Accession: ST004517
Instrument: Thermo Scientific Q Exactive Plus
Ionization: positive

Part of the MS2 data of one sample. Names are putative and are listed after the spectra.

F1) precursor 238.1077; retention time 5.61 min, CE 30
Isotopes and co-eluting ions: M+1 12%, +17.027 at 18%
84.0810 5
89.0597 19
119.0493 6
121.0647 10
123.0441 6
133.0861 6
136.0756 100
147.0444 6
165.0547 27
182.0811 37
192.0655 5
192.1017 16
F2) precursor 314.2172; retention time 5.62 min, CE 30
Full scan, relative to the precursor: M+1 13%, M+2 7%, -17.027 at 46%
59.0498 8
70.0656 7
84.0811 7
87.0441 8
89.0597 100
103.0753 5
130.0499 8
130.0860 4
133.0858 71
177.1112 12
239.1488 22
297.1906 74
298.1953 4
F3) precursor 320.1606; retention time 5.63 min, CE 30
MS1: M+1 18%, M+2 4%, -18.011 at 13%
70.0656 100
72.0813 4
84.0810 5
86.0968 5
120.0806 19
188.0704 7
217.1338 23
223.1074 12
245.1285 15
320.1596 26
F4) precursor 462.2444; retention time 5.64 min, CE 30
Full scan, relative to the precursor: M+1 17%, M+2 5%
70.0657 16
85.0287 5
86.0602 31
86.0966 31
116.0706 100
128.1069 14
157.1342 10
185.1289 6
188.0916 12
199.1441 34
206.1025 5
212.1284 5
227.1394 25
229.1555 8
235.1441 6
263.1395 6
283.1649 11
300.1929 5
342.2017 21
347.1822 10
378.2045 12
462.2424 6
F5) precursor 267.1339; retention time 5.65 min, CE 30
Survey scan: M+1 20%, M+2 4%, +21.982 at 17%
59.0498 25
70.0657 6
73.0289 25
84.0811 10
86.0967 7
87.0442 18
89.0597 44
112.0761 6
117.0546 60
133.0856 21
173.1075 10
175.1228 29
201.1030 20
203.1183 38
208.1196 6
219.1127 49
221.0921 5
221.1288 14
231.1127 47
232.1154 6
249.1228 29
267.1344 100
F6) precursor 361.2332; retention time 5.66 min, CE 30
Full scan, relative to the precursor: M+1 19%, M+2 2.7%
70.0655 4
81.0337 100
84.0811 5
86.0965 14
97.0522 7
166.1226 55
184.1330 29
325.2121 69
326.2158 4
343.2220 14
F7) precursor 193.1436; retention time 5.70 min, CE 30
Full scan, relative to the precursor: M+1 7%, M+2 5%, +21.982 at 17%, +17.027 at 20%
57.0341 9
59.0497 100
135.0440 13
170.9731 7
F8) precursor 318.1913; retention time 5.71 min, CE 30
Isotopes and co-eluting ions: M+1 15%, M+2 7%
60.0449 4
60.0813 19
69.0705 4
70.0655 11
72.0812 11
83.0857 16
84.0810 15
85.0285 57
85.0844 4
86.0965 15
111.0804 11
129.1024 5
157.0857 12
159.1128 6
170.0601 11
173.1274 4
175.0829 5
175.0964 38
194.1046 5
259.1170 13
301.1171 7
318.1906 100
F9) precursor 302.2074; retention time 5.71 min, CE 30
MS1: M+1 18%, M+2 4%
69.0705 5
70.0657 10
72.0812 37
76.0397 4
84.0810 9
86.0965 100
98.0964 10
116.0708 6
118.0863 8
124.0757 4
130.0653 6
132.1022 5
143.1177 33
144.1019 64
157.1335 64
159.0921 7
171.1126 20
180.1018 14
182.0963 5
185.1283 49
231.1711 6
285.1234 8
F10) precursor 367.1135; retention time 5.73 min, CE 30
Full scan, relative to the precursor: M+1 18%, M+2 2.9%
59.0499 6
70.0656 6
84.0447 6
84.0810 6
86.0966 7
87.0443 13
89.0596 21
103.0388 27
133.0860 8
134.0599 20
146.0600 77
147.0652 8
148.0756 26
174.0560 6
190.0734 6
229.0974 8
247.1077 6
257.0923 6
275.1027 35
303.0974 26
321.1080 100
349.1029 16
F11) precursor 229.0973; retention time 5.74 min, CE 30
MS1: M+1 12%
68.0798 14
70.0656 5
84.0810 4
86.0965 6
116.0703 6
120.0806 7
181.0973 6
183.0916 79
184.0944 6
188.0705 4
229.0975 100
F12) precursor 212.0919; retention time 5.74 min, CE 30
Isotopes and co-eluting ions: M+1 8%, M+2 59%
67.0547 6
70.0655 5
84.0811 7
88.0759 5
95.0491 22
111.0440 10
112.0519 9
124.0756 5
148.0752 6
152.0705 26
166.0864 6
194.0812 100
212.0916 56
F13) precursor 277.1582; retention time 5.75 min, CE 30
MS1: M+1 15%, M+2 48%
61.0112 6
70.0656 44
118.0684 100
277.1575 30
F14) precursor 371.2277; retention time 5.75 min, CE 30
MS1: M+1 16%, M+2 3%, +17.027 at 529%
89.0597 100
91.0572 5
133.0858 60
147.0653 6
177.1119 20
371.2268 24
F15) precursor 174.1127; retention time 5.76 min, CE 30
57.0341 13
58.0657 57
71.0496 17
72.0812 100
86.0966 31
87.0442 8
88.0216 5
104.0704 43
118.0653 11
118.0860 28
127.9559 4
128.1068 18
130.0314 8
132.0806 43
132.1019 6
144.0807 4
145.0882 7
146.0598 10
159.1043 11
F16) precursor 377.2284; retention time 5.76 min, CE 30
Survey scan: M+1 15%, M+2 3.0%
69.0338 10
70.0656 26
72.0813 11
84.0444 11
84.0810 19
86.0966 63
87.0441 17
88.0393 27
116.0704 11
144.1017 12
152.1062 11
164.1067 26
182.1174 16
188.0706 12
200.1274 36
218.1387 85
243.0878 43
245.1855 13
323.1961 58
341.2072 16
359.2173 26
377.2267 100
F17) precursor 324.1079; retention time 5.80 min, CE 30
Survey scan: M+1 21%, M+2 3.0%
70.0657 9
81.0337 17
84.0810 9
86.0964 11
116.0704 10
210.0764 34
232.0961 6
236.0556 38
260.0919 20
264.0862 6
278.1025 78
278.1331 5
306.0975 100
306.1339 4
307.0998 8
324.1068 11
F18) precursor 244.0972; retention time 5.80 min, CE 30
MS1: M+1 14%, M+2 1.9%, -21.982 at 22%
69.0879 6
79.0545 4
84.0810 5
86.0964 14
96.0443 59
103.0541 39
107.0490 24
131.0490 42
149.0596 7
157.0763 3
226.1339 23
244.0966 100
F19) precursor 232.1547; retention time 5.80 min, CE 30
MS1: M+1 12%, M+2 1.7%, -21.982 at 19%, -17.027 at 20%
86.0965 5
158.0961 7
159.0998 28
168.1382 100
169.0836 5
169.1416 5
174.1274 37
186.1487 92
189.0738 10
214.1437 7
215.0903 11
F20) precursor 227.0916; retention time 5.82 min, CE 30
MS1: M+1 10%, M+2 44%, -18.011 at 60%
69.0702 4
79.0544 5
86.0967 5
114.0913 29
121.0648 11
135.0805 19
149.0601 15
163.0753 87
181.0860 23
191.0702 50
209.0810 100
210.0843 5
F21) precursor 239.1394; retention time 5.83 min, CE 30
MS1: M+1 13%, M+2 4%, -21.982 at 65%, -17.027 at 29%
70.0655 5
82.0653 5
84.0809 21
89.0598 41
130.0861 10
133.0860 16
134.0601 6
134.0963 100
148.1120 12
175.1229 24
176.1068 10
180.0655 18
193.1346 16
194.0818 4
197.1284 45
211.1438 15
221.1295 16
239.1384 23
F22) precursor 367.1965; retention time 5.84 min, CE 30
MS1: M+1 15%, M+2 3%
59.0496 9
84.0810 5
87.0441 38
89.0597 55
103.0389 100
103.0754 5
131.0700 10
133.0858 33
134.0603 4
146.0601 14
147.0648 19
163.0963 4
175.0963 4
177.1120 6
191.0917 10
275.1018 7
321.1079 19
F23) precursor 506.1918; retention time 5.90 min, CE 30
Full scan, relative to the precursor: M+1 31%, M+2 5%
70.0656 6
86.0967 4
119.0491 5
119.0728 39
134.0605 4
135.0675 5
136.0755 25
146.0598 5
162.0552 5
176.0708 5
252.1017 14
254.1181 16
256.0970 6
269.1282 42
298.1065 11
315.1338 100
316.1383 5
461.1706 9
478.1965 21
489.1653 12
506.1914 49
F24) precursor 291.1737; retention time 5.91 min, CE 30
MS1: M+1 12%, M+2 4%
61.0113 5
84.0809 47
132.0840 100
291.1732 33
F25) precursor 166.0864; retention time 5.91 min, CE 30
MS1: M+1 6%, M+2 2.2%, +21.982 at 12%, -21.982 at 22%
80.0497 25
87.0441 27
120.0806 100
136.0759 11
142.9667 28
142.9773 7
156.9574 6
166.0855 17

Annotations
F1 (238.1077): [M+H]+ of C12H15NO4; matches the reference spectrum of CCC(=O)NC(Cc1ccc(O)cc1)C(=O)O.
Peak formulas, by exact mass: 192.1017 = C11H14NO2+ | 182.0811 = C9H12NO3+ | 165.0547 = C9H9O3+ | 147.0444 = C9H7O2+ | 136.0756 = C8H10NO+ tyrosine immonium | 133.0861 = C6H13O3+ | 123.0441 = C7H7O2+ | 121.0647 = C8H9O+ | 119.0493 = C8H7O+ | 89.0597 = C4H9O2+
F2 (314.2172): C13H32NO7+; most likely C13H28O7 as [M+NH4]+. No structure assigned. Likely class: Organooxygen compounds. Confidence 0.97.
Possible structures for C13H28O7 [M+NH4]+ (probability): hexaethylene glycol monomethyl ether, COCCOCCOCCOCCOCCOCCO 0.30 | OCCCOCCOCCOCCOCCOCCO 0.25 | CC(O)COCCOCCOCCOCCOCCO 0.07 | other 0.38
Peak formulas, by exact mass: 297.1906 = C13H29O7+ | 239.1488 = C10H23O6+ | 133.0858 = C6H13O3+ | 103.0753 = C5H11O2+ | 89.0597 = C4H9O2+ | 87.0441 = C4H7O2+ | 59.0498 = C3H7O+
F3 (320.1606): The ion is C16H22N3O4+. Likely class: Polypeptides. Confidence 1.00.
Peak formulas, by exact mass: 320.1596 = C16H22N3O4+ (precursor) | 245.1285 = C14H17N2O2+ | 223.1074 = C11H15N2O3+ | 217.1338 = C13H17N2O+ | 188.0704 = C11H10NO2+ | 120.0806 = C8H10N+ | 86.0968 = C5H12N+ | 84.0810 = C5H10N+ | 72.0813 = C4H10N+ | 70.0656 = C4H8N+
F4 (462.2444): C20H36N3O9+; most likely C20H35N3O9 as [M+H]+. No structure assigned. Likely class: Carboxylic acids and derivatives. Confidence 0.97.
Peak formulas, by exact mass: 462.2424 = C20H36N3O9+ (precursor) | 347.1822 = C15H27N2O7+ | 342.2017 = C16H28N3O5+ | 283.1649 = C14H23N2O4+ | 235.1441 = C13H19N2O2+ | 229.1555 = C11H21N2O3+ | 227.1394 = C11H19N2O3+ | 212.1284 = C11H18NO3+ | 206.1025 = C8H16NO5+ | 199.1441 = C10H19N2O2+ | 188.0916 = C8H14NO4+ | 185.1289 = C9H17N2O2+ | 157.1342 = C8H17N2O+ | 128.1069 = C7H14NO+ | 116.0706 = C5H10NO2+ | 86.0966 = C5H12N+ | 86.0602 = C4H8NO+ | 85.0287 = C4H5O2+ | 70.0657 = C4H8N+
F5 (267.1339): C13H19N2O4+; most likely C13H18N2O4 as [M+H]+. No structure assigned. Likely class: Diazines. Confidence 0.70.
Peak formulas, by exact mass: 267.1344 = C13H19N2O4+ (precursor) | 249.1228 = C13H17N2O3+ | 231.1127 = C13H15N2O2+ | 221.1288 = C12H17N2O2+ | 221.0921 = C11H13N2O3+ | 219.1127 = C12H15N2O2+ | 203.1183 = C12H15N2O+ | 201.1030 = C12H13N2O+ | 175.1228 = C11H15N2+ | 173.1075 = C11H13N2+ | 133.0856 = C6H13O3+ | 117.0546 = C5H9O3+ | 112.0761 = C6H10NO+ | 89.0597 = C4H9O2+ | 87.0442 = C4H7O2+ | 86.0967 = C5H12N+ | 84.0811 = C5H10N+ | 73.0289 = C3H5O2+ | 70.0657 = C4H8N+ | 59.0498 = C3H7O+
F6 (361.2332): Level 4: C17H32N2O6 | [M+H]+.
Peak formulas, by exact mass: 343.2220 = C17H31N2O5+ | 325.2121 = C17H29N2O4+ | 184.1330 = C10H18NO2+ | 166.1226 = C10H16NO+ | 86.0965 = C5H12N+ | 84.0811 = C5H10N+ | 81.0337 = C5H5O+ | 70.0655 = C4H8N+
F7 (193.1436): C9H21O4+; most likely C9H20O4 as [M+H]+. No structure assigned. Likely class: Organooxygen compounds.
Possible structures for C9H20O4 [M+H]+ (probability): 2-[2-(2-hydroxypropoxy)propoxy]propan-1-ol, CC(O)COC(C)COC(C)CO 0.34 | 3-[3-(3-hydroxypropoxy)propoxy]propan-1-ol, OCCCOCCCOCCCO 0.28 | 1-[2-(2-hydroxypropoxy)propoxy]propan-2-ol, CC(O)COCC(C)OCC(C)O 0.05 | other 0.33
Peak formulas, by exact mass: 59.0497 = C3H7O+ | 57.0341 = C3H5O+
F8 (318.1913): Fragments are those of a acylcarnitine. Mass fits CAR 8:1;O2, C15H27NO6, as [M+H]+.
Peak formulas, by exact mass: 318.1906 = C15H28NO6+ (precursor) | 259.1170 = C12H19O6+ | 175.0964 = C8H15O4+ | 170.0601 = C11H8NO+ | 157.0857 = C8H13O3+ | 111.0804 = C7H11O+ | 86.0965 = C5H12N+ | 85.0285 = C4H5O2+ | 84.0810 = C5H10N+ | 83.0857 = C6H11+ | 72.0812 = C4H10N+ | 70.0655 = C4H8N+ | 69.0705 = C5H9+ | 60.0813 = C3H10N+ | 60.0449 = C2H6NO+
F9 (302.2074): C14H28N3O4+; most likely C14H27N3O4 as [M+H]+. No structure assigned. Confidence 0.96.
Peak formulas, by exact mass: 231.1711 = C11H23N2O3+ | 185.1283 = C9H17N2O2+ | 171.1126 = C8H15N2O2+ | 159.0921 = C10H11N2+ | 157.1335 = C8H17N2O+ | 144.1019 = C7H14NO2+ | 143.1177 = C7H15N2O+ | 132.1022 = C6H14NO2+ | 130.0653 = C9H8N+ | 124.0757 = C7H10NO+ | 118.0863 = C5H12NO2+ | 116.0708 = C5H10NO2+ | 98.0964 = C6H12N+ | 86.0965 = C5H12N+ | 84.0810 = C5H10N+ | 76.0397 = C2H6NO2+ | 72.0812 = C4H10N+ | 70.0657 = C4H8N+ | 69.0705 = C5H9+
F10 (367.1135): C16H19N2O8+; most likely C16H18N2O8 as [M+H]+. No structure assigned. Confidence 0.94.
Peak formulas, by exact mass: 349.1029 = C16H17N2O7+ | 321.1080 = C15H17N2O6+ | 303.0974 = C15H15N2O5+ | 275.1027 = C14H15N2O4+ | 257.0923 = C14H13N2O3+ | 247.1077 = C13H15N2O3+ | 229.0974 = C13H13N2O2+ | 148.0756 = C9H10NO+ | 146.0600 = C9H8NO+ | 134.0599 = C8H8NO+ | 133.0860 = C6H13O3+ | 103.0388 = C4H7O3+ | 89.0596 = C4H9O2+ | 87.0443 = C4H7O2+ | 86.0966 = C5H12N+ | 84.0810 = C5H10N+ | 84.0447 = C4H6NO+ | 70.0656 = C4H8N+ | 59.0499 = C3H7O+
F11 (229.0973): Best ion formula, uncertain: C13H13N2O2+.
Peak formulas, by exact mass: 229.0975 = C13H13N2O2+ (precursor) | 188.0705 = C11H10NO2+ | 183.0916 = C12H11N2+ | 120.0806 = C8H10N+ | 70.0656 = C4H8N+
F12 (212.0919): C10H14NO4+; most likely C10H13NO4 as [M+H]+. No structure assigned. Confidence 0.71.
Peak formulas, by exact mass: 212.0916 = C10H14NO4+ (precursor) | 194.0812 = C10H12NO3+ | 166.0864 = C9H12NO2+ | 152.0705 = C8H10NO2+ | 148.0752 = C9H10NO+ | 124.0756 = C7H10NO+ | 111.0440 = C6H7O2+ | 95.0491 = C6H7O+ | 88.0759 = C4H10NO+ | 84.0811 = C5H10N+ | 70.0655 = C4H8N+ | 67.0547 = C5H7+
F13 (277.1582): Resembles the [M+H]+ spectrum of Met-Leu (CSCCC(N)C(=O)NC(CC(C)C)C(=O)O, m/z 263.1424); the precursor differs by +CH2. (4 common, 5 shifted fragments) Formula C12H24N2O3S, [M+H]+. Likely change: one more CH2 (methylated form or homolog). Treat the relationship as a lead only.
Peak formulas, by exact mass: 277.1575 = C12H25N2O3S+ (precursor) | 118.0684 = C5H12NS+ | 70.0656 = C4H8N+ | 61.0112 = C2H5S+
F14 (371.2277): C16H34O9, seen as [M+H]+; assigned to Octaethylene glycol, OCCOCCOCCOCCOCCOCCOCCOCCO. Likely class: Organooxygen compounds.
Possible structures for C16H34O9 [M+H]+ (probability): Octaethylene glycol, OCCOCCOCCOCCOCCOCCOCCOCCO 0.90 | other 0.10
Peak formulas, by exact mass: 371.2268 = C16H35O9+ (precursor) | 177.1119 = C8H17O4+ | 147.0653 = C6H11O4+ | 133.0858 = C6H13O3+ | 89.0597 = C4H9O2+
F15 (174.1127): C8H16NO3+; most likely C8H15NO3 as [M+H]+. No structure assigned. Likely class: Carboxylic acids and derivatives. Confidence 0.95.
Peak formulas, by exact mass: 132.1019 = C6H14NO2+ | 128.1068 = C7H14NO+ | 118.0860 = C5H12NO2+ | 104.0704 = C4H10NO2+ | 87.0442 = C4H7O2+ | 86.0966 = C5H12N+ | 72.0812 = C4H10N+ | 71.0496 = C4H7O+ | 58.0657 = C3H8N+ | 57.0341 = C3H5O+
F16 (377.2284): Best ion formula, uncertain: C17H33N2O7+. Confidence 0.63.
Peak formulas, by exact mass: 377.2267 = C17H33N2O7+ (precursor) | 359.2173 = C17H31N2O6+ | 341.2072 = C17H29N2O5+ | 323.1961 = C17H27N2O4+ | 245.1855 = C12H25N2O3+ | 218.1387 = C10H20NO4+ | 200.1274 = C10H18NO3+ | 188.0706 = C11H10NO2+ | 182.1174 = C10H16NO2+ | 164.1067 = C10H14NO+ | 152.1062 = C9H14NO+ | 144.1017 = C7H14NO2+ | 116.0704 = C5H10NO2+ | 88.0393 = C3H6NO2+ | 87.0441 = C4H7O2+ | 86.0966 = C5H12N+ | 84.0810 = C5H10N+ | 84.0444 = C4H6NO+ | 72.0813 = C4H10N+ | 70.0656 = C4H8N+ | 69.0338 = C4H5O+
F17 (324.1079): C15H18NO7+; most likely C15H17NO7 as [M+H]+. No structure assigned.
Peak formulas, by exact mass: 324.1068 = C15H18NO7+ (precursor) | 306.0975 = C15H16NO6+ | 278.1025 = C14H16NO5+ | 264.0862 = C13H14NO5+ | 260.0919 = C14H14NO4+ | 236.0556 = C11H10NO5+ | 232.0961 = C13H14NO3+ | 210.0764 = C10H12NO4+ | 116.0704 = C5H10NO2+ | 86.0964 = C5H12N+ | 84.0810 = C5H10N+ | 81.0337 = C5H5O+ | 70.0657 = C4H8N+
F18 (244.0972): The ion is C14H14NO3+.
Possible structures for C14H14NO3 [M]+ (probability): 2-(3-hydroxypyridin-1-ium-1-yl)-3-phenylpropanoate, O=C(O)C(Cc1ccccc1)[n+]1cccc(O)c1 0.30 | other 0.70
Peak formulas, by exact mass: 244.0966 = C14H14NO3+ (precursor) | 149.0596 = C9H9O2+ | 131.0490 = C9H7O+ | 107.0490 = C7H7O+ | 103.0541 = C8H7+ | 96.0443 = C5H6NO+ | 79.0545 = C6H7+
F19 (232.1547): The ion is C11H22NO4+. Likely class: Carboxylic acids and derivatives.
Peak formulas, by exact mass: 214.1437 = C11H20NO3+ | 186.1487 = C10H20NO2+ | 168.1382 = C10H18NO+ | 86.0965 = C5H12N+
F20 (227.0916): C11H15O5+; most likely C11H14O5 as [M+H]+. No structure assigned.
Peak formulas, by exact mass: 209.0810 = C11H13O4+ | 191.0702 = C11H11O3+ | 181.0860 = C10H13O3+ | 163.0753 = C10H11O2+ | 149.0601 = C9H9O2+ | 135.0805 = C9H11O+ | 121.0648 = C8H9O+ | 79.0544 = C6H7+ | 69.0702 = C5H9+
F21 (239.1394): C12H19N2O3+; most likely C12H18N2O3 as [M+H]+. No structure assigned. Likely class: Carboxylic acids and derivatives. Confidence 0.94.
Possible structures for C12H18N2O3 [M+H]+ (probability): CC(=O)NC(CCCCn1cccc1)C(=O)O (in silico) 0.13 | CC(=O)c1cccn1CCCCC(N)C(=O)O (in silico) 0.06 | other 0.81
Peak formulas, by exact mass: 239.1384 = C12H19N2O3+ (precursor) | 211.1438 = C11H19N2O2+ | 197.1284 = C10H17N2O2+ | 194.0818 = C10H12NO3+ | 180.0655 = C9H10NO3+ | 176.1068 = C11H14NO+ | 175.1229 = C11H15N2+ | 148.1120 = C10H14N+ | 134.0963 = C9H12N+ | 134.0601 = C8H8NO+ | 130.0861 = C6H12NO2+ | 84.0809 = C5H10N+ | 82.0653 = C5H8N+ | 70.0655 = C4H8N+
F22 (367.1965): C16H31O9+; most likely C16H30O9 as [M+H]+. No structure assigned. Confidence 0.91.
Possible structures for C16H30O9 [M+H]+ (probability): O=C1COCCOCCOCCOCCOCCOCCOCCO1 (in silico) 0.17 | other 0.83
Peak formulas, by exact mass: 191.0917 = C8H15O5+ | 177.1120 = C8H17O4+ | 175.0963 = C8H15O4+ | 163.0963 = C7H15O4+ | 147.0648 = C6H11O4+ | 133.0858 = C6H13O3+ | 131.0700 = C6H11O3+ | 103.0754 = C5H11O2+ | 103.0389 = C4H7O3+ | 89.0597 = C4H9O2+ | 87.0441 = C4H7O2+ | 59.0496 = C3H7O+
F23 (506.1918): C27H28N3O7+; most likely C27H27N3O7 as [M+H]+. No structure assigned. Likely class: Carboxylic acids and derivatives. Confidence 0.98.
Possible structures for C27H27N3O7 [M+H]+ (probability): NC1Cc2ccc(O)c(c2)Oc2ccc(cc2)CC(C(=O)O)NC(=O)C(Cc2ccc(O)cc2)NC1=O (in silico) 0.14 | NC1Cc2ccc(cc2)Oc2cc(ccc2O)CC(C(=O)O)N=C(O)C(Cc2ccc(O)cc2)N=C1O (in silico) 0.03 | other 0.83
Peak formulas, by exact mass: 506.1914 = C27H28N3O7+ (precursor) | 489.1653 = C27H25N2O7+ | 478.1965 = C26H28N3O6+ | 461.1706 = C26H25N2O6+ | 315.1338 = C17H19N2O4+ | 298.1065 = C17H16NO4+ | 269.1282 = C16H17N2O2+ | 256.0970 = C15H14NO3+ | 254.1181 = C16H16NO2+ | 252.1017 = C16H14NO2+ | 176.0708 = C10H10NO2+ | 162.0552 = C9H8NO2+ | 146.0598 = C9H8NO+ | 136.0755 = C8H10NO+ | 134.0605 = C8H8NO+ | 119.0728 = C8H9N+• | 119.0491 = C8H7O+ | 86.0967 = C5H12N+ | 70.0656 = C4H8N+
F24 (291.1737): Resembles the [M+H]+ spectrum of Met-Leu (CSCCC(N)C(=O)NC(CC(C)C)C(=O)O, m/z 263.1424); the precursor differs by +C2H4. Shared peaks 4, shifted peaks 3. So [M+H]+ of C13H26N2O3S. The scaffold is a hypothesis.
Peak formulas, by exact mass: 291.1732 = C13H27N2O3S+ (precursor) | 132.0840 = C6H14NS+ | 84.0809 = C5H10N+ | 61.0113 = C2H5S+
F25 (166.0864): The ion is C9H12NO2+. Possibly formed in the source.
Peak formulas, by exact mass: 166.0855 = C9H12NO2+ (precursor) | 136.0759 = C8H10NO+ | 120.0806 = C8H10N+ | 87.0441 = C4H7O2+ | 80.0497 = C5H6N+
